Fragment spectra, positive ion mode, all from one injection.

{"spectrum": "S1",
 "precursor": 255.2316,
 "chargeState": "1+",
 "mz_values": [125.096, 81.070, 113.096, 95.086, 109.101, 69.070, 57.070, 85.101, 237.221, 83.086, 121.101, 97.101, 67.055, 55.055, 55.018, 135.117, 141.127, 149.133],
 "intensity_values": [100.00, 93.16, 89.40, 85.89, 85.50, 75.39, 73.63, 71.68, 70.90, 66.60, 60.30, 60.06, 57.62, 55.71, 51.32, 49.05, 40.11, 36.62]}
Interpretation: C16H31O2+; most likely C16H30O2 as [M+H]+. No structure assigned. Observed at 263 s.
Peak assignments: 55.018: C3H3O+; 55.055: C4H7+; 57.070: C4H9+ (loss of C12H22O2); 67.055: C5H7+ (loss of C11H24O2); 69.070: C5H9+ (loss of C11H22O2); 81.070: C6H9+ (loss of C10H22O2); 83.086: C6H11+ (loss of C10H20O2); 85.101: C6H13+ (loss of C10H18O2); 95.086: C7H11+ (loss of C9H20O2); 97.101: C7H13+ (loss of C9H18O2); 109.101: C8H13+ (loss of C8H18O2); 113.096: C7H13O+ (loss of C9H18O); 121.101: C9H13+ (loss of C7H18O2); 125.096: C8H13O+ (loss of C8H18O); 135.117: C10H15+ (loss of C6H16O2); 141.127: C9H17O+ (loss of C7H14O); 237.221: C16H29O+ (loss of H2O)

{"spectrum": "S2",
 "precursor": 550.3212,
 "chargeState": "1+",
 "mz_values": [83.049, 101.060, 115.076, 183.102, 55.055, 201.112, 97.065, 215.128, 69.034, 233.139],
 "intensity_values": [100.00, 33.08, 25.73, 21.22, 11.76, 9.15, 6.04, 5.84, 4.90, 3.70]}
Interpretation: C26H48NO11+; most likely C26H44O11 as [M+NH4]+. No structure assigned. Observed at 264 s.
Peak assignments: 55.055: C4H7+; 69.034: C4H5O+; 83.049: C5H7O+; 97.065: C6H9O+; 101.060: C5H9O2+; 115.076: C6H11O2+; 183.102: C10H15O3+; 201.112: C10H17O4+; 215.128: C11H19O4+

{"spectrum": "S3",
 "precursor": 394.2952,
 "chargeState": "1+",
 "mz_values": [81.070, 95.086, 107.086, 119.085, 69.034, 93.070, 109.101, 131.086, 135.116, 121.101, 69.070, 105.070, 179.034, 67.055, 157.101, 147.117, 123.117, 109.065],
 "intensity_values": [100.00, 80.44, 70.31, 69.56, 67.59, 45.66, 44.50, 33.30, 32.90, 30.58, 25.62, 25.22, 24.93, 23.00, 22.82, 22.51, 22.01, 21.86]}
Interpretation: The ion is C23H40NO4+. Observed at 264 s.
Peak assignments: 67.055: C5H7+; 69.034: C4H5O+; 69.070: C5H9+; 81.070: C6H9+; 93.070: C7H9+; 95.086: C7H11+; 105.070: C8H9+; 107.086: C8H11+; 109.065: C7H9O+; 109.101: C8H13+; 119.085: C9H11+; 121.101: C9H13+; 123.117: C9H15+; 131.086: C10H11+; 135.116: C10H15+; 147.117: C11H15+; 157.101: C12H13+; 179.034: C9H7O4+

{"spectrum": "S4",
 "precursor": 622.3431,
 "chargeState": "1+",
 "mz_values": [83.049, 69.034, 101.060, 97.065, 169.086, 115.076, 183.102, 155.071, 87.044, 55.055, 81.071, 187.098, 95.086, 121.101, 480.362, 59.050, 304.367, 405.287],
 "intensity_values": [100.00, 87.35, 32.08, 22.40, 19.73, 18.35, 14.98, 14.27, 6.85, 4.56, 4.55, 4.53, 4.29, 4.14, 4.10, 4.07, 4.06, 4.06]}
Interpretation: C29H52NO13+; most likely C29H48O13 as [M+NH4]+. No structure assigned. Observed at 264 s.
Peak assignments: 55.055: C4H7+; 59.050: C3H7O+; 69.034: C4H5O+; 81.071: C6H9+; 83.049: C5H7O+; 87.044: C4H7O2+; 95.086: C7H11+; 97.065: C6H9O+; 101.060: C5H9O2+; 115.076: C6H11O2+; 121.101: C9H13+; 155.071: C8H11O3+; 169.086: C9H13O3+; 183.102: C10H15O3+

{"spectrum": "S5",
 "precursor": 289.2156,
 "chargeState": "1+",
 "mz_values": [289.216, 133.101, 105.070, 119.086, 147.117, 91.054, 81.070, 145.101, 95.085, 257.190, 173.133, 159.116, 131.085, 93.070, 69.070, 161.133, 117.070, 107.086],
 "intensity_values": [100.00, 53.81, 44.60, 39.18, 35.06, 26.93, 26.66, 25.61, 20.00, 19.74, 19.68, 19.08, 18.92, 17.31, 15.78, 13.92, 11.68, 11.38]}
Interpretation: The ion is C19H29O2+. Observed at 265 s.
Peak assignments: 69.070: C5H9+; 81.070: C6H9+; 91.054: C7H7+ (loss of C12H22O2); 93.070: C7H9+ (loss of C12H20O2); 95.085: C7H11+ (loss of C12H18O2); 105.070: C8H9+ (loss of C11H20O2); 107.086: C8H11+ (loss of C11H18O2); 117.070: C9H9+ (loss of C10H20O2); 119.086: C9H11+ (loss of C10H18O2); 131.085: C10H11+ (loss of C9H18O2); 133.101: C10H13+ (loss of C9H16O2); 145.101: C11H13+ (loss of C8H16O2); 147.117: C11H15+ (loss of C8H14O2); 159.116: C12H15+ (loss of C7H14O2); 161.133: C12H17+ (loss of C7H12O2); 173.133: C13H17+ (loss of C6H12O2); 257.190: C18H25O+ (loss of CH4O); 289.216: precursor

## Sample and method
Source given for the study: environmental samples
Instrument: Q Exactive
Preparation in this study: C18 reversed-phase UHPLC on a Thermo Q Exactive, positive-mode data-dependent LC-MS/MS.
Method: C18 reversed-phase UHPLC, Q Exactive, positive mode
Title: EMP 500 Metabolomics
